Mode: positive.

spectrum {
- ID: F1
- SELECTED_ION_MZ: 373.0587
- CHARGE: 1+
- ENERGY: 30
89.0597 [100][C4H9O2+] 90.0629 [32] 123.0440 [15][C7H7O2+] 133.0858 [43] 134.0891 [24] 139.0388 [95][C7H7O3+] 153.0545 [17][C8H9O3+] 275.0913 [17][C15H15O5+ (H2O4S lost)]
355.0480 [26][C15H15O8S+ (H2O lost)] 373.0583 [25][precursor]
}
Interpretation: Ion formula probably C15H17O9S+. RT 351 s.

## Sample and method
Instrument: Thermo Scientific Q Exactive Plus
Accession: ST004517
